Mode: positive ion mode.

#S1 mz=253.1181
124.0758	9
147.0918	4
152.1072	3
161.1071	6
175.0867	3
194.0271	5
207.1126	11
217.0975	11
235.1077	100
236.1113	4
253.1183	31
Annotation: C12H17N2O4+; most likely C12H16N2O4 as [M+H]+. No structure assigned. Confidence 0.97. Retention 2.8 min.
Possible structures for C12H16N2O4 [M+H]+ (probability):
3-ethyl-2,5-pyrazinedipropanoic acid, CCc1nc(CCC(=O)O)cnc1CCC(=O)O 32%
Cc1nc(CCC(=O)O)c(C)nc1CCC(=O)O 13%
OCC1Cc2nc3c(nc2CO1)C(CO)OCC3 5%
not listed 50%
Peaks:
124.0758 C7H10NO+
161.1071 C10H13N2+ loss of C2H4O4
207.1126 C11H15N2O2+ loss of CH2O2
217.0975 C12H13N2O2+ loss of 2 H2O
235.1077 C12H15N2O3+ loss of H2O
253.1183 C12H17N2O4+ (precursor)

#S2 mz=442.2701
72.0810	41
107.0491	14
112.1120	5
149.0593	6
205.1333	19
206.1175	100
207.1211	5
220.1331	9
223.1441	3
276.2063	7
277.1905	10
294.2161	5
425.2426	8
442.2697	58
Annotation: C25H36N3O4+; most likely C25H35N3O4 as [M+H]+. No structure assigned. Confidence 0.97. Retention 2.8 min.
Possible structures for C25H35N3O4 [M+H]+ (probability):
NCCCCN(CCCNC(=O)CCc1ccc(O)cc1)C(=O)CCc1ccc(O)cc1 (in silico) 17%
O=C(CCc1ccc(O)cc1)NCCCCNCCCNC(=O)CCc1ccc(O)cc1 (in silico) 3%
not listed 80%
Peaks:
72.0810 C4H10N+
107.0491 C7H7O+
112.1120 C7H14N+
149.0593 C9H9O2+
205.1333 C12H17N2O+
206.1175 C12H16NO2+
220.1331 C13H18NO2+
276.2063 C16H26N3O+
277.1905 C16H25N2O2+
425.2426 C25H33N2O4+ loss of NH3
442.2697 C25H36N3O4+ (precursor)

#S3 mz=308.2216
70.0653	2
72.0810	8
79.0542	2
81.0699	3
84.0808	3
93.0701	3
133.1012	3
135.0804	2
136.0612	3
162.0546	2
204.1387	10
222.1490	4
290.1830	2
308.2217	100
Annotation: The ion is C18H30NO3+. Confidence 0.99. Retention 2.8 min.
Possible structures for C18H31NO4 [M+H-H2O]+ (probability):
Bisoprolol, CC(C)NCC(O)COc1ccc(COCCOC(C)C)cc1 24%
not listed 76%
Peaks:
70.0653 C4H8N+
72.0810 C4H10N+
79.0542 C6H7+
81.0699 C6H9+
84.0808 C5H10N+
93.0701 C7H9+
133.1012 C10H13+
135.0804 C9H11O+
162.0546 C9H8NO2+
204.1387 C13H18NO+
222.1490 C13H20NO2+ loss of C5H10O
308.2217 C18H30NO3+ (precursor)

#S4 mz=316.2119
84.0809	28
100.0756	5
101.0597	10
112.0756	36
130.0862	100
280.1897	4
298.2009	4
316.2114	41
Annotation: C16H30NO5+; most likely C16H29NO5 as [M+H]+. No structure assigned. Confidence 0.72. Retention 2.8 min.
Peaks:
84.0809 C5H10N+
100.0756 C5H10NO+
101.0597 C5H9O2+
112.0756 C6H10NO+
130.0862 C6H12NO2+
298.2009 C16H28NO4+ loss of H2O
316.2114 C16H30NO5+ (precursor)

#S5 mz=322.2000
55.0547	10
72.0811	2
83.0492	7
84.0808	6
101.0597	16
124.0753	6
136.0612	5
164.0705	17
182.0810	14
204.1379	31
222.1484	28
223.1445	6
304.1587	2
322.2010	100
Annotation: The ion is C18H28NO4+. Confidence 0.98. Retention 2.8 min.
Peaks:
55.0547 C4H7+
72.0811 C4H10N+
83.0492 C5H7O+
84.0808 C5H10N+
101.0597 C5H9O2+
124.0753 C7H10NO+
136.0612 C4H10NO4+
164.0705 C9H10NO2+
182.0810 C9H12NO3+
204.1379 C13H18NO+
222.1484 C13H20NO2+
322.2010 C18H28NO4+ (precursor)

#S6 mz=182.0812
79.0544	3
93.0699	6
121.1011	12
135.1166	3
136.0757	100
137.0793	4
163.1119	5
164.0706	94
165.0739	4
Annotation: The ion is C9H12NO3+. Confidence 1.00. Retention 2.9 min.
Peaks:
93.0699 C7H9+ loss of C2H3NO3
136.0757 C8H10NO+ loss of CH2O2
164.0706 C9H10NO2+ loss of H2O

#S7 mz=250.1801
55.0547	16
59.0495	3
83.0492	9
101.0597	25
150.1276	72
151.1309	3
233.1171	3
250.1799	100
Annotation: The ion is C15H24NO2+. Confidence 1.00. Retention 2.9 min.
Peaks:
55.0547 C4H7+
83.0492 C5H7O+
101.0597 C5H9O2+
150.1276 C10H16N+
250.1799 C15H24NO2+ (precursor)

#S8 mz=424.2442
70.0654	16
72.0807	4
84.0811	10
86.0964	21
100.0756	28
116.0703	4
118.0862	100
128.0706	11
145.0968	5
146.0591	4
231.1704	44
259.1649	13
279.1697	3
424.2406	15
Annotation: C21H34N3O6+; most likely C21H33N3O6 as [M+H]+. No structure assigned. Confidence 0.98. Retention 2.9 min.
Peaks:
70.0654 C4H8N+
84.0811 C5H10N+
86.0964 C5H12N+
100.0756 C5H10NO+
118.0862 C5H12NO2+
128.0706 C6H10NO2+
145.0968 C6H13N2O2+
231.1704 C11H23N2O3+
259.1649 C12H23N2O4+
424.2406 C21H34N3O6+ (precursor)

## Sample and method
Organism or sample type: Mus musculus
Instrument: Q Exactive
Study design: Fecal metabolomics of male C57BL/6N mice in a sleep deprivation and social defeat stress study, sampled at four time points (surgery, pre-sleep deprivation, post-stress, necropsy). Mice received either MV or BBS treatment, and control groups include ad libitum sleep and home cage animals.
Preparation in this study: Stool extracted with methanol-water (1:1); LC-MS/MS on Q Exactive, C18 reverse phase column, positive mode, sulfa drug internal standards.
Treatment: BBS (control)
Method: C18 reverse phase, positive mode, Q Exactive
Extract: methanol-water (1:1)
Sleep: ad libitum
Strain: C57BL/6N
Time: necropsy
Latitude and longitude as deposited: 42.06 N, 87.67 W
Material: stool
Project: ONR Primary - Stool
Repository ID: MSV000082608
